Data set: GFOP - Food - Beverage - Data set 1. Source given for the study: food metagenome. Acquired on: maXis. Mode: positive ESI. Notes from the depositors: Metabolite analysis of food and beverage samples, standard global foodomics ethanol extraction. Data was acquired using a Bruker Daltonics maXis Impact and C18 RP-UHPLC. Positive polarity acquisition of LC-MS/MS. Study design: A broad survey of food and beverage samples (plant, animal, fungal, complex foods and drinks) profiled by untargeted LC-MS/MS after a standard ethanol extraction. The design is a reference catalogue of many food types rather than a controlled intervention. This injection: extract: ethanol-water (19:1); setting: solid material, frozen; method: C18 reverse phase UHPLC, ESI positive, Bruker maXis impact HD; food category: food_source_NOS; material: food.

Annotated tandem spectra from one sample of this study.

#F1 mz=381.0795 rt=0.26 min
143.0228|1;
201.0172|3;
203.0535|24 "C6H12NaO6+";
204.0588|1;
219.0263|7 "C9H8NaO5+";
381.0795|100 "C15H18NaO10+ (precursor)"
-> C15H18NaO10+; most likely C15H18O10 as [M+Na]+. No structure assigned. Confidence 0.90.

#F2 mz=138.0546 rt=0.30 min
78.0350|7;
79.0424|9 "C5H5N+•";
92.0502|29 "C6H6N+";
93.0560|9;
94.0656|35 "C6H8N+";
95.0680|5;
96.0453|3 "C5H6NO+";
105.0456|2;
110.0597|15 "C6H8NO+";
136.0366|4;
138.0549|100 "C7H8NO2+ (precursor)"
-> Composition C7H8NO2+; not identified further. Class: Pyridines and derivatives. Confidence 1.00.

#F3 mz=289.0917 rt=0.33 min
81.0339|6 "C5H5O+";
85.0280|7 "C4H5O2+";
97.0297|7;
99.0445|11 "C5H7O2+";
109.0286|53 "C6H5O2+";
110.0318|3;
123.0432|3;
127.0387|100 "C6H7O3+";
128.0415|4;
139.0025|3;
139.0367|3;
141.0160|3;
153.0545|3;
155.0384|3
-> Composition C12H17O8+; not identified further. Confidence 1.00.

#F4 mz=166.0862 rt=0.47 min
95.0540|5;
105.0454|5;
106.0298|10;
118.0654|11 "C8H8N+";
119.0705|6;
120.0813|100 "C8H10N+";
121.0839|9;
123.0428|6;
130.0649|5 "C9H8N+";
148.0766|24 "C9H10NO+"
-> C9H12NO2+; most likely C9H11NO2 as [M+H]+. No structure assigned. Confidence 0.98.
Structure candidates for C9H11NO2 [M+H]+, most likely first: Phenylalanine, NC(Cc1ccccc1)C(=O)O, p=0.11; none of these, p=0.89

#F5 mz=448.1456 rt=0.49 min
97.0307|9;
99.0440|9 "C5H7O2+";
106.0287|49 "C6H4NO+";
109.0284|25 "C6H5O2+";
124.0389|100 "C6H6NO2+";
127.0385|41 "C6H7O3+";
145.0501|10 "C6H9O4+";
229.0302|16;
242.0992|8;
245.0049|13;
250.0691|37;
268.0818|58 "C12H14NO6+";
286.0917|96 "C12H16NO7+";
287.0974|15
-> C18H26NO12+; most likely C18H25NO12 as [M+H]+. No structure assigned. Confidence 0.98.
Structure candidates for C18H25NO12 [M+H]+, most likely first: O=C(OCC1OC(OC2(CO)OC(CO)C(O)C2O)C(O)C(O)C1O)c1cccnc1 (in silico), p=0.16; O=C(OCC1OC(OC2OC(CO)C(O)C(O)C2O)C(O)C(O)C1O)c1cccnc1 (in silico), p=0.05; none of these, p=0.79

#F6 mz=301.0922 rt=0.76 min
95.0495|17 "C6H7O+";
96.0534|2;
105.0447|2;
121.0288|19 "C7H5O2+";
121.0641|2;
127.0361|2;
139.0387|100 "C7H7O3+";
140.0426|7;
145.0493|2;
175.0734|1;
187.0759|1
-> C13H17O8+; most likely C13H16O8 as [M+H]+. No structure assigned. Class: Organooxygen compounds. Confidence 0.97.
Structure candidates for C13H16O8 [M+H]+, most likely first: Benzoic acid + 1O, O-Hex, O=C(O)c1ccc(OC2OC(CO)C(O)C(O)C2O)cc1, p=0.10; 1-(4-Hydroxybenzoyl)glucose, O=C(OC1OC(CO)C(O)C(O)C1O)c1ccc(O)cc1, p=0.09; none of these, p=0.81

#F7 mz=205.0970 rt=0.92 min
91.0551|6 "C7H7+";
115.0541|19 "C9H7+";
117.0583|14 "C8H7N+•";
118.0656|100 "C8H8N+ (piece *c1c[nH]c2ccccc12)";
130.0645|20 "C9H8N+ indolylmethyl (quinolinium)";
132.0807|31 "C9H10N+ (piece *Cc1c[nH]c2ccccc12)";
142.0646|32 "C10H8N+";
143.0728|50 "C10H9N+•";
144.0810|57 "C10H10N+";
146.0597|99 "C9H8NO+";
147.0631|9;
159.0913|17 "C10H11N2+ tryptophan immonium";
170.0599|24 "C11H8NO+";
188.0698|15 "C11H10NO2+"
-> Neutral formula C11H12N2O2 ([M+H]+); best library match Tryptophan, SMILES NC(Cc1c[nH]c2ccccc12)C(=O)O. (Organoheterocyclic compounds / Indoles and derivatives)

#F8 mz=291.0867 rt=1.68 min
119.0503|7;
123.0440|53 "C7H7O2+";
124.0490|3;
135.0426|6;
139.0391|100 "C7H7O3+";
140.0433|7;
143.0510|3;
147.0449|25 "C9H7O2+";
148.0498|3;
161.0598|18 "C10H9O2+";
165.0530|7;
177.0528|3;
189.0545|5 "C11H9O3+";
207.0653|7 "C11H11O4+"
-> Level 2: epicatechin | C15H14O6 | [M+H]+ | Oc1cc(O)c2c(c1)OC(c1ccc(O)c(O)c1)C(O)C2 Ambiguous: 3`,4,4`,5,7-Pentahydroxyflavan (Oc1cc(O)c2c(c1)OC(c1ccc(O)c(O)c1)CC2O) fits too. Class: Phenylpropanoids and polyketides / Flavonoids.

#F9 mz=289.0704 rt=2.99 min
93.0340|17 "C6H5O+";
107.0490|8 "C7H7O+";
111.0438|16 "C6H7O2+";
123.0445|94 "C7H7O2+";
135.0440|100 "C8H7O2+";
136.0485|15;
139.0393|34 "C7H7O3+";
149.0260|15;
151.0391|32 "C8H7O3+";
159.0434|9 "C10H7O2+";
163.0402|8;
213.0540|9 "C13H9O3+";
231.0638|18;
271.0601|9 "C15H11O5+"
-> C15H13O6+; most likely C15H12O6 as [M+H]+. No structure assigned. Confidence 0.94.
Structure candidates for C15H12O6 [M+H]+, most likely first: 2-(3,4-dihydroxyphenyl)-2H-chromene-3,5,7-triol, OC1=Cc2c(O)cc(O)cc2OC1c1ccc(O)c(O)c1, p=0.12; Oc1ccc2c(c1)OC1c3c(O)cc(O)cc3OC2C1O, p=0.06; 2-(2,6-dihydroxyphenyl)-5,7-dihydroxy-4H-chromen-3-one, O=C1Cc2c(O)cc(O)cc2OC1c1c(O)cccc1O, p=0.05; none of these, p=0.77

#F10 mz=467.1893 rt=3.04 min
169.1243|2;
185.0395|2;
265.1412|2;
287.1247|12 "C15H20NaO4+";
288.1271|3;
303.0927|1;
305.1360|100 "C15H22NaO5+";
306.1382|20;
307.1377|2;
321.0998|2;
405.1435|2;
467.1880|33 "C21H32NaO10+ (precursor)"
-> C21H32NaO10+; most likely C21H32O10 as [M+Na]+. No structure assigned. Confidence 0.98.

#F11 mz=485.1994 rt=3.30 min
135.1160|1 "C10H15+";
291.0392|1;
333.0793|16 "C11H18NaO10+";
334.0828|2;
335.0941|17 "C11H20NaO10+";
336.0968|2;
337.0963|1;
351.1396|1;
353.1569|2 "C16H26NaO7+";
425.1418|3 "C18H26NaO10+";
427.1628|1;
467.1877|1;
483.1833|16;
485.1991|100 "C21H34NaO11+ (precursor)"
-> C21H34NaO11+; most likely C21H34O11 as [M+Na]+. No structure assigned. Confidence 0.98.

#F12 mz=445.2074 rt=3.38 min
111.0447|7 "C6H7O2+";
147.0808|7 "C10H11O+";
159.0798|7 "C11H11O+";
159.1165|7 "C12H15+";
175.0753|11 "C11H11O2+";
187.1123|12 "C13H15O+";
193.0859|26 "C11H13O3+";
199.1114|11 "C14H15O+";
211.1116|8 "C15H15O+";
217.1218|10 "C14H17O2+";
229.1230|9 "C15H17O2+";
247.1326|23 "C15H19O3+";
265.1435|100 "C15H21O4+";
266.1472|16
-> C21H32O10, [M+H]+, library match (level 2). SMILES CC(C=CC1(O)C2(C)COC1(C)CC(OC1OC(CO)C(O)C(O)C1O)C2)=CC(=O)O No standard was run, so an isomer is possible. Class: Lipids and lipid-like molecules / Prenol lipids.

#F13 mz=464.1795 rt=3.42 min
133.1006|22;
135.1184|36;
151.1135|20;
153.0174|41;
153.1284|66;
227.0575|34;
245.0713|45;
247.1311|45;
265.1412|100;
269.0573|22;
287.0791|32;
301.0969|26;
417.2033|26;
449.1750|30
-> Not annotated.

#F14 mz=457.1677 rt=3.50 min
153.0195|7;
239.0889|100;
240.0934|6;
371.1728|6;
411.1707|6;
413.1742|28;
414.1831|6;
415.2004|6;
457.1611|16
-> No confident match or formula.

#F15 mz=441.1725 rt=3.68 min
193.1200|6 "C10H18NaO2+";
203.0541|9 "C8H11O6+";
227.0499|6;
245.0612|14;
271.0435|11 "C9H12NaO8+";
289.0528|100 "C9H14NaO9+";
290.0587|20;
395.1706|6;
397.1804|20;
439.1574|34;
441.1724|78 "C19H30NaO10+ (precursor)"
-> C19H30NaO10+; most likely C19H30O10 as [M+Na]+. No structure assigned. Confidence 0.98.

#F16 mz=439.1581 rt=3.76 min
135.1176|11 "C10H15+";
245.0632|9 "C8H14NaO7+";
287.0317|12;
289.0519|63 "C9H14NaO9+";
351.1430|10;
353.1606|16 "C18H25O7+";
377.1580|10 "C18H26NaO7+";
393.1530|23 "C18H26NaO8+";
395.1680|50 "C18H28NaO8+";
396.1708|13;
397.1823|17;
421.1496|12;
437.1425|12;
439.1577|100 "C19H28NaO10+ (precursor)"
-> C19H28NaO10+; most likely C19H28O10 as [M+Na]+. No structure assigned. Confidence 0.90.

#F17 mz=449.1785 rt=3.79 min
185.0433|2;
287.1250|100 "C15H20NaO4+";
288.1289|20;
289.1283|2;
449.1789|37 "C21H30NaO9+ (precursor)"
-> C21H30NaO9+; most likely C21H30O9 as [M+Na]+. No structure assigned. Confidence 0.93.

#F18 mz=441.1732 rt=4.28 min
133.0852|3;
193.1209|8 "C10H18NaO2+";
245.0638|7 "C8H14NaO7+";
289.0115|2;
289.0514|17;
290.0572|2;
355.1741|25;
356.1786|5;
397.1837|100 "C18H30NaO8+";
398.1859|18;
399.1908|4;
441.1740|96 "C19H30NaO10+ (precursor)"
-> C19H30NaO10+; most likely C19H30O10 as [M+Na]+. No structure assigned. Confidence 0.92.

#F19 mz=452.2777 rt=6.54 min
95.0862|2;
121.1013|4;
135.1124|3;
155.0130|4;
219.2083|2;
237.2226|4;
280.2632|15 "C18H34NO+";
281.2673|4;
311.2584|100 "C19H35O3+";
312.2604|21;
313.2637|4
-> lysophosphatidylethanolamine; LPE 16:1; C21H42NO7P; [M+H]+. The chain is known only by its carbons and double bonds.

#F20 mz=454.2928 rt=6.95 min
109.1015|4;
155.0058|6;
173.0178|4;
239.2372|3;
282.2802|18 "C18H36NO+";
313.2731|100 "C19H37O3+";
314.2767|25
-> Lipid: LPE 16:0 (C21H44NO7P, [M+H]+).

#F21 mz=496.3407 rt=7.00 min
86.0972|3;
104.1070|18 "C5H14NO+";
105.1091|1;
125.0002|4;
184.0731|100 "C5H15NO4P+";
185.0760|7;
258.1100|4 "C8H21NO6P+";
313.2732|6 "C19H37O3+";
314.2782|1;
419.2592|1;
478.3288|4 "C24H49NO6P+";
479.3349|2;
496.3409|21 "C24H51NO7P+ (precursor)"
-> Fragments are those of a lysophosphatidylcholine. Mass fits LPC 16:0, C24H50NO7P, as [M+H]+.

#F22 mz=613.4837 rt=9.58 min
107.0860|8 "C8H11+";
133.1017|12 "C10H13+";
135.1165|15 "C10H15+";
147.1183|11;
149.1335|11 "C11H17+";
259.2066|14 "C18H27O+";
261.2236|22;
333.2435|9 "C21H33O3+";
335.2578|42 "C21H35O3+";
336.2600|11;
337.2702|12;
521.4323|8;
595.4705|12 "C39H63O4+";
613.4817|100 "C39H65O5+ (precursor)"
-> C39H65O5+; most likely C39H64O5 as [M+H]+. No structure assigned. Class: Glycerolipids. Confidence 0.93.

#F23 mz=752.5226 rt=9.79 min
184.0730|100 "C5H15NO4P+";
185.0750|6;
203.0470|2;
243.2131|3;
261.2255|3;
311.2598|16 "C22H33N+•";
335.2573|11 "C21H35O3+";
336.2607|4;
365.1071|2;
571.4802|3;
617.4600|2;
625.5333|2;
752.5188|9 "C42H75NO8P+ (precursor)"
-> Level 3: PC 34:5 | C42H74NO8P | [M+H]+.

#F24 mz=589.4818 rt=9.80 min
109.1011|16 "C8H13+";
123.1163|14 "C9H15+";
135.1159|21 "C10H15+";
149.1318|16 "C11H17+";
173.1320|12 "C13H17+";
261.2225|48 "C18H29O+";
311.2583|100 "C19H35O3+";
312.2612|22;
325.2754|13;
335.2580|69 "C21H35O3+";
336.2612|23;
571.4727|38 "C37H63O4+";
572.4758|12;
589.4805|80 "C37H65O5+ (precursor)"
-> Composition C37H65O5+; not identified further. Class: Glycerolipids. Confidence 1.00.

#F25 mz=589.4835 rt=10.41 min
95.0862|19 "C7H11+";
109.1007|21 "C8H13+";
121.1013|26 "C9H13+";
123.1173|16 "C9H15+";
135.1160|29 "C10H15+";
149.1332|24 "C11H17+";
261.2217|77 "C18H29O+";
262.2256|16;
311.2577|100 "C19H35O3+";
335.2581|86 "C21H35O3+";
336.2611|17;
571.4692|48;
572.4749|24;
589.4827|86 "C37H65O5+ (precursor)"
-> Composition C37H65O5+; not identified further. Class: Glycerolipids. Confidence 1.00.

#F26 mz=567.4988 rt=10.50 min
95.0857|5 "C7H11+";
109.1017|5 "C8H13+";
121.1010|5 "C9H13+";
123.1160|6 "C9H15+";
135.1146|6;
237.2200|14;
239.2393|7;
257.2471|7 "C16H33O2+";
311.2583|100 "C19H35O3+";
312.2610|26;
313.2740|100 "C19H37O3+";
314.2774|23;
549.4873|33 "C35H65O4+";
550.4947|14
-> C35H67O5+; most likely C35H66O5 as [M+H]+. No structure assigned. Class: Glycerolipids. Confidence 1.00.

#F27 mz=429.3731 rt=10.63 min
137.0970|5 "C9H13O+";
149.0969|10 "C10H13O+";
163.1117|21 "C11H15O+";
164.0825|9;
165.0915|100 "C10H13O2+";
166.0955|14;
175.1100|5;
177.0921|17;
191.1070|17 "C12H15O2+";
205.1221|19 "C13H17O2+";
219.1371|8 "C14H19O2+";
233.1486|6;
289.2168|4 "C19H29O2+";
429.3751|14 "C29H49O2+ (precursor)"
-> Composition C29H49O2+; not identified further. Class: Prenol lipids. Confidence 0.98.
Structure candidates for C29H48O2 [M+H]+, most likely first: Cc1c(C)c2c(c(C)c1O)CCC(C)(C=CCC(C)CCCC(C)CCCC(C)C)O2, p=0.26; none of these, p=0.74

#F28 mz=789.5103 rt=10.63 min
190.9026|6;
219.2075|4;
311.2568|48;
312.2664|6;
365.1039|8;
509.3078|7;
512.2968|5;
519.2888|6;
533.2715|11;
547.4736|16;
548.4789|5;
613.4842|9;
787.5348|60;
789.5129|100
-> No confident match or formula.

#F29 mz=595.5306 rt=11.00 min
83.0827|4;
95.0840|4;
109.1004|5 "C8H13+";
121.1001|3;
123.1145|3;
239.2373|6 "C16H31O+";
257.2516|6;
265.2526|12 "C18H33O+";
313.2746|100 "C19H37O3+";
314.2772|22;
339.2892|99 "C21H39O3+";
340.2912|23;
577.5197|29 "C37H69O4+";
578.5277|13
-> Best ion formula, uncertain: C37H71O5+.
